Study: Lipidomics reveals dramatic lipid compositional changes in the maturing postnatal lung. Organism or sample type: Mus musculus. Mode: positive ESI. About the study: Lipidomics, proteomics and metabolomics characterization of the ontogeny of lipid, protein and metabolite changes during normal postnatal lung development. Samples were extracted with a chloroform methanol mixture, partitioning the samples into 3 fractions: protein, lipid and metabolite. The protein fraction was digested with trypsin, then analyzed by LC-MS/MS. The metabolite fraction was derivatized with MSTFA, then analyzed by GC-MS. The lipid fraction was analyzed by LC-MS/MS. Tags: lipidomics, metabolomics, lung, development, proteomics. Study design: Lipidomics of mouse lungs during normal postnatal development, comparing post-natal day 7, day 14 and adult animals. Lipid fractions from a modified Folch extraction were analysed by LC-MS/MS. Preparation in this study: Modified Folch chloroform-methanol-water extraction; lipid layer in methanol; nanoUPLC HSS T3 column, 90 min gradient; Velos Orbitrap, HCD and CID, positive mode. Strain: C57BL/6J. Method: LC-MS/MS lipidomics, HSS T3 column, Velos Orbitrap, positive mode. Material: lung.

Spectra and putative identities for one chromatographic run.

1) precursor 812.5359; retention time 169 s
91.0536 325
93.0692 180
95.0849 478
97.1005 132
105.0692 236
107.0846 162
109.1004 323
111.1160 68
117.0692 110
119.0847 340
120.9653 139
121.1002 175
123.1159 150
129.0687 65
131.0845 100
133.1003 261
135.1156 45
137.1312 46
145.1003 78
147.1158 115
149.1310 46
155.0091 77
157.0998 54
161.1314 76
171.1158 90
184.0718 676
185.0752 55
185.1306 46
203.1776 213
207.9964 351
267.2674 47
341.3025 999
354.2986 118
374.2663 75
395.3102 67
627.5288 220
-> Likely formula C44H78NO10P ([M+H]+, ion C44H79NO10P+). Likely class: Glycerophospholipids.
Peak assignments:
- 91.0536: C7H7+
- 93.0692: C7H9+
- 95.0849: C7H11+
- 97.1005: C7H13+
- 105.0692: C8H9+
- 107.0846: C8H11+
- 109.1004: C8H13+
- 111.1160: C8H15+
- 117.0692: C9H9+
- 119.0847: C9H11+
- 121.1002: C9H13+
- 123.1159: C9H15+
- 129.0687: C10H9+
- 131.0845: C10H11+
- 133.1003: C10H13+
- 135.1156: C10H15+
- 137.1312: C10H17+
- 145.1003: C11H13+
- 147.1158: C11H15+
- 149.1310: C11H17+
- 155.0091: C3H8O5P+
- 157.0998: C12H13+
- 161.1314: C12H17+
- 171.1158: C13H15+
- 184.0718: C5H15NO4P+
- 185.1306: C14H17+
- 203.1776: C15H23+
- 267.2674: C18H35O+
- 341.3025: C21H41O3+
- 354.2986: C21H40NO3+
- 374.2663: C23H36NO3+
- 627.5288: C41H71O4+ loss of C3H8NO6P

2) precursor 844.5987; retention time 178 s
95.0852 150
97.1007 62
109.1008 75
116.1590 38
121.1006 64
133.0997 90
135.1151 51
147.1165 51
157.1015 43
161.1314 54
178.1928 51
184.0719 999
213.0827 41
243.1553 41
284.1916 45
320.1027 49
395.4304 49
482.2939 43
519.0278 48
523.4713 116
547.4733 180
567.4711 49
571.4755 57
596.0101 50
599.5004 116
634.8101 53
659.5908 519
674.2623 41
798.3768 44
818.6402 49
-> PS 40:2, C46H86NO10P, [M+H]+; phosphatidylserine by its class-specific fragments.
Peak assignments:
- 95.0852: C7H11+
- 97.1007: C7H13+
- 109.1008: C8H13+
- 121.1006: C9H13+
- 133.0997: C10H13+
- 135.1151: C10H15+
- 147.1165: C11H15+
- 161.1314: C12H17+
- 320.1027: C16H19NO4P+
- 523.4713: C36H61NO+•
- 567.4711: C31H68O6P+
- 599.5004: C39H67O4+
- 659.5908: C43H79O4+ loss of C3H8NO6P

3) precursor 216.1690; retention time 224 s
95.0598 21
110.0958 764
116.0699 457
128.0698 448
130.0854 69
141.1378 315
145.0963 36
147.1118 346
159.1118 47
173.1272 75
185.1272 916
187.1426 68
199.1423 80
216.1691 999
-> Composition C10H22N3O2+; not identified further. Likely class: Carboxylic acids and derivatives.
Peak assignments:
- 110.0958: C7H12N+ loss of C3H10N2O2
- 116.0699: C5H10NO2+ loss of C5H12N2
- 128.0698: C6H10NO2+ loss of C4H12N2
- 130.0854: C6H12NO2+ loss of C4H10N2
- 141.1378: C8H17N2+ loss of C2H5NO2
- 147.1118: C6H15N2O2+ loss of C4H7N
- 159.1118: C7H15N2O2+ loss of C3H7N
- 173.1272: C8H17N2O2+ loss of C2H5N
- 185.1272: C9H17N2O2+ loss of CH5N
- 187.1426: C9H19N2O2+ loss of CH3N
- 199.1423: C10H19N2O2+ loss of NH3
- 216.1691: C10H22N3O2+ (precursor)

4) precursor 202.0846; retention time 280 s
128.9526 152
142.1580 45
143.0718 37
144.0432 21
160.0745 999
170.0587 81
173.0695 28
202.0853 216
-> Composition C12H12NO2+; not identified further. Likely class: Indoles and derivatives.
Peak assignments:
- 160.0745: C10H10NO+ loss of C2H2O
- 170.0587: C11H8NO+ loss of CH4O
- 202.0853: C12H12NO2+ (precursor)

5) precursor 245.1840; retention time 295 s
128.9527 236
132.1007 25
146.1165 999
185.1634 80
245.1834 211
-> Likely formula C12H24N2O3 ([M+H]+, ion C12H25N2O3+). Likely class: Carboxylic acids and derivatives.
Peak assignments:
- 146.1165: C7H16NO2+ loss of C5H9NO
- 185.1634: C10H21N2O+ loss of C2H4O2
- 245.1834: C12H25N2O3+ (precursor)

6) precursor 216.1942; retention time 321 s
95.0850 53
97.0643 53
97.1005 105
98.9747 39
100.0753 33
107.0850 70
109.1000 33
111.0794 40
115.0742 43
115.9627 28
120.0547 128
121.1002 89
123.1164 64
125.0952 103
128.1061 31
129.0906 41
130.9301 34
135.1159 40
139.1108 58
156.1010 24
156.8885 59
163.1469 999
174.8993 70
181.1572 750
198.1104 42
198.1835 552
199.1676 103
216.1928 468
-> Composition C12H26NO2+; not identified further.
Peak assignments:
- 95.0850: C7H11+ loss of C5H15NO2
- 97.0643: C6H9O+ loss of C6H17NO
- 97.1005: C7H13+ loss of C5H13NO2
- 107.0850: C8H11+ loss of C4H15NO2
- 111.0794: C7H11O+ loss of C5H15NO
- 115.0742: C6H11O2+ loss of C6H15N
- 121.1002: C9H13+ loss of C3H13NO2
- 123.1164: C9H15+ loss of C3H11NO2
- 129.0906: C7H13O2+ loss of C5H13N
- 135.1159: C10H15+ loss of C2H11NO2
- 139.1108: C9H15O+ loss of C3H11NO
- 163.1469: C12H19+ loss of 2 H2O + NH3
- 181.1572: C12H21O+ loss of H2O + NH3
- 198.1835: C12H24NO+ loss of H2O
- 199.1676: C12H23O2+ loss of NH3
- 216.1928: C12H26NO2+ (precursor)

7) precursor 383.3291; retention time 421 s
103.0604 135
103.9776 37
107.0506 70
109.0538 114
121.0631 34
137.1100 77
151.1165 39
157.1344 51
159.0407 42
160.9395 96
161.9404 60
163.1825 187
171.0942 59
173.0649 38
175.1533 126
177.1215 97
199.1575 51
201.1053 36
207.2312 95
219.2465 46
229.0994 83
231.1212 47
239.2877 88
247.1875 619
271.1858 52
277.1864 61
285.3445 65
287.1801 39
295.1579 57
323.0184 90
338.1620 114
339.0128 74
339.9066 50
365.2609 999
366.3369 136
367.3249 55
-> No annotation.

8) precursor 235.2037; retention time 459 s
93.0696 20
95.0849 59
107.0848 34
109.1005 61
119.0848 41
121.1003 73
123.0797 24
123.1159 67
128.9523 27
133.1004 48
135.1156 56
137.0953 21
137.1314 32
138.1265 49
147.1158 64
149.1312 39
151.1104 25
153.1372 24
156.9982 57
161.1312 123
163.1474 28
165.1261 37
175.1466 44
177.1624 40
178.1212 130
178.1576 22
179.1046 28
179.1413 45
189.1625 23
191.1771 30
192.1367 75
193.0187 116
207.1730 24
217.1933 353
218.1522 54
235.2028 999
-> Composition C16H27O+; not identified further.
Ranked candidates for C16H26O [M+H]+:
- 23% C=C1CCC2OC2(C)CCCC2C1CC2(C)C
- 77% none of these
Peak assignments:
- 93.0696: C7H9+ loss of C9H18O
- 95.0849: C7H11+ loss of C9H16O
- 107.0848: C8H11+ loss of C8H16O
- 109.1005: C8H13+ loss of C8H14O
- 119.0848: C9H11+ loss of C7H16O
- 121.1003: C9H13+ loss of C7H14O
- 123.0797: C8H11O+ loss of C8H16
- 123.1159: C9H15+ loss of C7H12O
- 133.1004: C10H13+ loss of C6H14O
- 135.1156: C10H15+ loss of C6H12O
- 137.0953: C9H13O+ loss of C7H14
- 137.1314: C10H17+ loss of C6H10O
- 147.1158: C11H15+ loss of C5H12O
- 149.1312: C11H17+ loss of C5H10O
- 151.1104: C10H15O+ loss of C6H12
- 161.1312: C12H17+ loss of C4H10O
- 163.1474: C12H19+ loss of C4H8O
- 165.1261: C11H17O+ loss of C5H10
- 175.1466: C13H19+ loss of C3H8O
- 177.1624: C13H21+ loss of C3H6O
- 179.1413: C12H19O+ loss of C4H8
- 189.1625: C14H21+ loss of C2H6O
- 191.1771: C14H23+ loss of C2H4O
- 207.1730: C14H23O+ loss of C2H4
- 217.1933: C16H25+ loss of H2O
- 235.2028: C16H27O+ (precursor)

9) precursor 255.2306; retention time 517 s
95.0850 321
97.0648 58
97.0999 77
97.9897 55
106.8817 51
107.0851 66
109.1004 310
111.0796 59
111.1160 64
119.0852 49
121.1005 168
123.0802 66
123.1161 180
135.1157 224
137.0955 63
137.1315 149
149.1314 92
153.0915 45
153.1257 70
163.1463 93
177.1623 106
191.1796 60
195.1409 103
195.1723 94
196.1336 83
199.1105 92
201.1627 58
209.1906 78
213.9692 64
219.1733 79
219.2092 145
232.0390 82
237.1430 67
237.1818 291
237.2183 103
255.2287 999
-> Composition C16H31O2+; not identified further.
Peak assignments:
- 95.0850: C7H11+ loss of C9H20O2
- 97.0648: C6H9O+ loss of C10H22O
- 97.0999: C7H13+ loss of C9H18O2
- 107.0851: C8H11+ loss of C8H20O2
- 109.1004: C8H13+ loss of C8H18O2
- 111.0796: C7H11O+ loss of C9H20O
- 111.1160: C8H15+ loss of C8H16O2
- 119.0852: C9H11+ loss of C7H20O2
- 121.1005: C9H13+ loss of C7H18O2
- 123.0802: C8H11O+ loss of C8H20O
- 123.1161: C9H15+ loss of C7H16O2
- 135.1157: C10H15+ loss of C6H16O2
- 137.0955: C9H13O+ loss of C7H18O
- 137.1315: C10H17+ loss of C6H14O2
- 153.1257: C10H17O+ loss of C6H14O
- 177.1623: C13H21+ loss of C3H10O2
- 195.1723: C13H23O+ loss of C3H8O
- 219.2092: C16H27+ loss of 2 H2O
- 255.2287: C16H31O2+ (precursor)

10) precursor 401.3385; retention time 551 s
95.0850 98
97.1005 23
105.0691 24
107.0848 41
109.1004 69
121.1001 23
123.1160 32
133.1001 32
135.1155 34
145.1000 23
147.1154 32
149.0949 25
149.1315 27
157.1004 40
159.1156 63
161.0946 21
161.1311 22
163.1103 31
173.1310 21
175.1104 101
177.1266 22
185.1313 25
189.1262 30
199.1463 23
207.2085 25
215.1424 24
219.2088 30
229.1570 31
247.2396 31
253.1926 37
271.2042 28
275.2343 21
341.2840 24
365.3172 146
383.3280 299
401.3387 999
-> Likely formula C27H44O2 ([M+H]+, ion C27H45O2+). Likely class: Steroids and steroid derivatives.
Ranked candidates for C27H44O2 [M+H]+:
- 15% CC(C)CCCC(C)C1CCC2C3CC(O)C4=CC(=O)CCC4(C)C3CCC12C
- 8% CC(C)CCCC(C)C1CCC2C3CCC45OC4C(=O)CCC5(C)C3CCC12C
- 7% CC(C)CCCC(C)C1CCC2C3C(O)CC4=CCC(=O)CC4(C)C3CCC12C
- 70% none of these
Peak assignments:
- 95.0850: C7H11+
- 97.1005: C7H13+
- 105.0691: C8H9+
- 107.0848: C8H11+
- 109.1004: C8H13+
- 121.1001: C9H13+
- 123.1160: C9H15+
- 133.1001: C10H13+
- 135.1155: C10H15+
- 145.1000: C11H13+
- 147.1154: C11H15+
- 149.0949: C10H13O+
- 149.1315: C11H17+
- 157.1004: C12H13+
- 159.1156: C12H15+
- 161.0946: C11H13O+
- 161.1311: C12H17+
- 163.1103: C11H15O+
- 173.1310: C13H17+
- 175.1104: C12H15O+
- 177.1266: C12H17O+
- 185.1313: C14H17+
- 189.1262: C13H17O+
- 199.1463: C15H19+
- 207.2085: C15H27+ loss of C12H18O2
- 215.1424: C15H19O+ loss of C12H26O
- 219.2088: C16H27+ loss of C11H18O2
- 229.1570: C16H21O+ loss of C11H24O
- 247.2396: C18H31+ loss of C9H14O2
- 271.2042: C19H27O+ loss of C8H18O
- 275.2343: C19H31O+ loss of C8H14O
- 365.3172: C27H41+ loss of 2 H2O
- 383.3280: C27H43O+ loss of H2O
- 401.3387: C27H45O2+ (precursor)

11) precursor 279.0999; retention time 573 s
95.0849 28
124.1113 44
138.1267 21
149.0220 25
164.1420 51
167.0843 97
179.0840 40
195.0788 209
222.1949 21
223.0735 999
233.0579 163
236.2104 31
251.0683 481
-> Likely formula C18H14O3 ([M+H]+, ion C18H15O3+).
Ranked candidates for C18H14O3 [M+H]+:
- 34% 2-ethoxy-3-phenylnaphthalene-1,4-dione, CCOC1=C(c2ccccc2)C(=O)c2ccccc2C1=O
- 12% 2-ethoxy-6-phenylnaphthalene-1,4-dione, CCOC1=CC(=O)c2cc(-c3ccccc3)ccc2C1=O
- 5% 2-(4-ethoxyphenyl)naphthalene-1,4-dione, CCOc1ccc(C2=CC(=O)c3ccccc3C2=O)cc1
- 3% 2-ethoxy-5-phenylnaphthalene-1,4-dione, CCOC1=CC(=O)c2c(cccc2-c2ccccc2)C1=O
- 46% none of these
Peak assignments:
- 167.0843: C13H11+ loss of C5H4O3
- 195.0788: C14H11O+ loss of C4H4O2
- 223.0735: C15H11O2+ loss of C3H4O
- 233.0579: C16H9O2+ loss of C2H6O
- 251.0683: C16H11O3+ loss of C2H4

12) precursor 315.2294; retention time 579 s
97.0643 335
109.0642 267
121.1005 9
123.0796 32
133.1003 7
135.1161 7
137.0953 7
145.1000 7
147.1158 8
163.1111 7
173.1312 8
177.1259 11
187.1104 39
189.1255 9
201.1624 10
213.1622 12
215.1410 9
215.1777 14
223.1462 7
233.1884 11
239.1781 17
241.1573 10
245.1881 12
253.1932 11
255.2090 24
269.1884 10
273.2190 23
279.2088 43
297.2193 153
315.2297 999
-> C21H30O2, seen as [M+H]+. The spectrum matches progesterone, C1(C(C)=O)CCC2C3CCC4=CC(=O)CCC4(C)C3CCC12C (MSI level 2). Belongs to Lipids and lipid-like molecules / Steroids and steroid derivatives.
Peak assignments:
- 97.0643: C6H9O+
- 109.0642: C7H9O+
- 121.1005: C9H13+ loss of C12H18O2
- 123.0796: C8H11O+ loss of C13H20O
- 133.1003: C10H13+ loss of C11H18O2
- 135.1161: C10H15+ loss of C11H16O2
- 137.0953: C9H13O+ loss of C12H18O
- 145.1000: C11H13+ loss of C10H18O2
- 147.1158: C11H15+ loss of C10H16O2
- 163.1111: C11H15O+ loss of C10H16O
- 173.1312: C13H17+ loss of C8H14O2
- 177.1259: C12H17O+ loss of C9H14O
- 187.1104: C13H15O+ loss of C8H16O
- 189.1255: C13H17O+ loss of C8H14O
- 201.1624: C15H21+ loss of C6H10O2
- 213.1622: C16H21+ loss of C5H10O2
- 215.1410: C15H19O+ loss of C6H12O
- 215.1777: C16H23+ loss of C5H8O2
- 233.1884: C16H25O+ loss of C5H6O
- 239.1781: C18H23+ loss of C3H8O2
- 241.1573: C17H21O+ loss of C4H10O
- 245.1881: C17H25O+ loss of C4H6O
- 253.1932: C19H25+ loss of C2H6O2
- 255.2090: C19H27+ loss of C2H4O2
- 273.2190: C19H29O+ loss of C2H2O
- 279.2088: C21H27+ loss of 2 H2O
- 297.2193: C21H29O+ loss of H2O
- 315.2297: C21H31O2+ (precursor)

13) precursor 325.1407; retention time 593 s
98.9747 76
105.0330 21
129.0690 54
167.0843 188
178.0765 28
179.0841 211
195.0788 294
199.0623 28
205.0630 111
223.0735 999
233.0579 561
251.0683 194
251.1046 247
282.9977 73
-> Likely formula C20H20O4 ([M+H]+, ion C20H21O4+).
Ranked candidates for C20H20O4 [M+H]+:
- 32% diethyl (E)-2,3-diphenylbut-2-enedioate, CCOC(=O)C(=C(C(=O)OCC)c1ccccc1)c1ccccc1
- 68% none of these
Peak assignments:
- 129.0690: C10H9+ loss of C10H12O4
- 167.0843: C13H11+ loss of C7H10O4
- 179.0841: C14H11+ loss of C6H10O4
- 195.0788: C14H11O+ loss of C6H10O3
- 205.0630: C15H9O+ loss of C5H12O3
- 223.0735: C15H11O2+ loss of C5H10O2
- 251.0683: C16H11O3+ loss of C4H10O
- 251.1046: C17H15O2+ loss of C3H6O2

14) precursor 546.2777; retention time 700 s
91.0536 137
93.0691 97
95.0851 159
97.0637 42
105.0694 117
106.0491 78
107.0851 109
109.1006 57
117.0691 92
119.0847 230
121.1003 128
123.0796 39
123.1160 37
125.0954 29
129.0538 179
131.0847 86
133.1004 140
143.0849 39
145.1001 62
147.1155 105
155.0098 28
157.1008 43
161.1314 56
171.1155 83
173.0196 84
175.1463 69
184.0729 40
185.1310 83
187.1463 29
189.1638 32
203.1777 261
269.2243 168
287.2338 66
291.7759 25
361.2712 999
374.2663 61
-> Composition C26H45NO9P+; not identified further. Likely class: Glycerophospholipids.
Peak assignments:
- 91.0536: C7H7+
- 93.0691: C7H9+
- 95.0851: C7H11+
- 97.0637: C6H9O+
- 105.0694: C8H9+
- 106.0491: C3H8NO3+
- 107.0851: C8H11+
- 109.1006: C8H13+
- 117.0691: C9H9+
- 119.0847: C9H11+
- 121.1003: C9H13+
- 129.0538: C6H9O3+
- 131.0847: C10H11+
- 133.1004: C10H13+
- 145.1001: C11H13+
- 147.1155: C11H15+
- 157.1008: C12H13+
- 161.1314: C12H17+
- 171.1155: C13H15+
- 173.0196: C3H10O6P+
- 175.1463: C13H19+
- 184.0729: C5H15NO4P+
- 185.1310: C14H17+
- 203.1777: C15H23+
- 269.2243: C20H29+
- 287.2338: C20H31O+
- 361.2712: C23H37O3+ loss of C3H8NO6P
- 374.2663: C23H36NO3+ loss of C3H9O6P

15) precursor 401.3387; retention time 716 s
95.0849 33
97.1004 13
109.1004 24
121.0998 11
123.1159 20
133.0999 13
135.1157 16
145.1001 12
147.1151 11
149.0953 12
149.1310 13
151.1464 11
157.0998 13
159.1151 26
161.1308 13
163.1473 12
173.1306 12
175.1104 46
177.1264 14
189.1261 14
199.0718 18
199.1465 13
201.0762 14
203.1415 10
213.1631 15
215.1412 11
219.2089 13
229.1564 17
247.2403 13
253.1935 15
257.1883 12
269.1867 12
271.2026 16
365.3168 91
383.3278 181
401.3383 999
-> Composition C27H45O2+; not identified further. Likely class: Steroids and steroid derivatives.
Peak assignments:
- 95.0849: C7H11+
- 97.1004: C7H13+
- 109.1004: C8H13+
- 121.0998: C9H13+
- 123.1159: C9H15+
- 133.0999: C10H13+
- 135.1157: C10H15+
- 145.1001: C11H13+
- 147.1151: C11H15+
- 149.0953: C10H13O+
- 149.1310: C11H17+
- 151.1464: C11H19+
- 157.0998: C12H13+
- 159.1151: C12H15+
- 161.1308: C12H17+
- 163.1473: C12H19+
- 173.1306: C13H17+
- 175.1104: C12H15O+
- 177.1264: C12H17O+
- 189.1261: C13H17O+
- 199.1465: C15H19+
- 203.1415: C14H19O+ loss of C13H26O
- 213.1631: C16H21+ loss of C11H24O2
- 215.1412: C15H19O+ loss of C12H26O
- 219.2089: C16H27+ loss of C11H18O2
- 229.1564: C16H21O+ loss of C11H24O
- 247.2403: C18H31+ loss of C9H14O2
- 257.1883: C18H25O+ loss of C9H20O
- 365.3168: C27H41+ loss of 2 H2O
- 383.3278: C27H43O+ loss of H2O
- 401.3383: C27H45O2+ (precursor)

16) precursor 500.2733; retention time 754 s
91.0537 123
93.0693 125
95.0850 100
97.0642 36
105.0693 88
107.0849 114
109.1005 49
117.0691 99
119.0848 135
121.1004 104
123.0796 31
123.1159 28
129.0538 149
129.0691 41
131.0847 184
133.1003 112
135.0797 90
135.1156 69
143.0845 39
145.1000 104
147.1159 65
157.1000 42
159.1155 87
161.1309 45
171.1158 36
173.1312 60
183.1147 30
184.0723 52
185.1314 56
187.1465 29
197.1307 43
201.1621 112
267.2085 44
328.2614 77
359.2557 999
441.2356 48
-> Composition C25H43NO7P+; not identified further. Likely class: Glycerophospholipids.
Peak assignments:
- 91.0537: C7H7+
- 93.0693: C7H9+
- 95.0850: C7H11+
- 105.0693: C8H9+
- 107.0849: C8H11+
- 109.1005: C8H13+
- 117.0691: C9H9+
- 119.0848: C9H11+
- 121.1004: C9H13+
- 129.0538: C6H9O3+
- 129.0691: C10H9+
- 131.0847: C10H11+
- 133.1003: C10H13+
- 135.0797: C9H11O+
- 135.1156: C10H15+
- 145.1000: C11H13+
- 147.1159: C11H15+
- 157.1000: C12H13+
- 159.1155: C12H15+
- 161.1309: C12H17+
- 173.1312: C13H17+
- 184.0723: C5H15NO4P+
- 185.1314: C14H17+
- 197.1307: C15H17+
- 201.1621: C15H21+
- 267.2085: C20H27+
- 328.2614: C22H34NO+ loss of C3H9O6P
- 359.2557: C23H35O3+ loss of C2H8NO4P
- 441.2356: C23H38O6P+ loss of C2H5NO

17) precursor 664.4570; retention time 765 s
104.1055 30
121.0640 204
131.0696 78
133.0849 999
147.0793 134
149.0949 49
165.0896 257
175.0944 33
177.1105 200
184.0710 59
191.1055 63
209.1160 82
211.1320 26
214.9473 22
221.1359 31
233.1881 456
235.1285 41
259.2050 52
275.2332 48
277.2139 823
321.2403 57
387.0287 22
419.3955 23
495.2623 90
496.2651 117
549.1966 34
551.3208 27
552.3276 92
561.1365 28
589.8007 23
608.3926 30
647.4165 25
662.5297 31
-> Likely formula C34H62O11 ([M+NH4]+, ion C34H66NO11+).
Ranked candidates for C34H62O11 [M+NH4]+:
- 47% Oxtoxynol-10, CC(C)(C)CC(C)(C)c1ccc(OCCOCCOCCOCCOCCOCCOCCOCCOCCOCCO)cc1
- 9% CCCCCCCCc1ccc(OCCOCCOCCOCCOCCOCCOCCOCCOCCOCCO)cc1
- 3% CCCCCC(C)(C)c1ccc(OCCOCCOCCOCCOCCOCCOCCOCCOCCOCCO)cc1
- 41% none of these
Peak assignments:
- 121.0640: C8H9O+
- 131.0696: C6H11O3+
- 133.0849: C6H13O3+
- 147.0793: C10H11O+
- 149.0949: C10H13O+
- 165.0896: C10H13O2+
- 177.1105: C8H17O4+
- 191.1055: C12H15O2+
- 209.1160: C12H17O3+
- 233.1881: C16H25O+
- 277.2139: C18H29O2+
- 321.2403: C20H33O3+

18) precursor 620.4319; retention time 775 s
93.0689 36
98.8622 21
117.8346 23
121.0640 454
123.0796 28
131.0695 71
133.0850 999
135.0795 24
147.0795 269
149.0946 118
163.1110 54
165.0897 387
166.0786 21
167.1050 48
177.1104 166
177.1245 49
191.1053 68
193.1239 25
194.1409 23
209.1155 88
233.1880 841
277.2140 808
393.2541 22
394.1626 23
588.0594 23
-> Likely formula C32H58O10 ([M+NH4]+, ion C32H62NO10+). Likely class: Benzene and substituted derivatives.
Ranked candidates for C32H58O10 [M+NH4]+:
- 44% Igepal CA, CC(C)(C)CC(C)(C)c1ccc(OCCOCCOCCOCCOCCOCCOCCOCCOCCO)cc1
- 14% CCCCCCCCc1ccc(OCCOCCOCCOCCOCCOCCOCCOCCOCCO)cc1
- 42% none of these
Peak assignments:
- 121.0640: C8H9O+
- 131.0695: C6H11O3+
- 133.0850: C6H13O3+
- 147.0795: C10H11O+
- 149.0946: C10H13O+
- 163.1110: C11H15O+
- 165.0897: C10H13O2+
- 167.1050: C10H15O2+
- 177.1104: C8H17O4+
- 191.1053: C12H15O2+
- 209.1155: C12H17O3+
- 233.1880: C16H25O+
- 277.2140: C18H29O2+
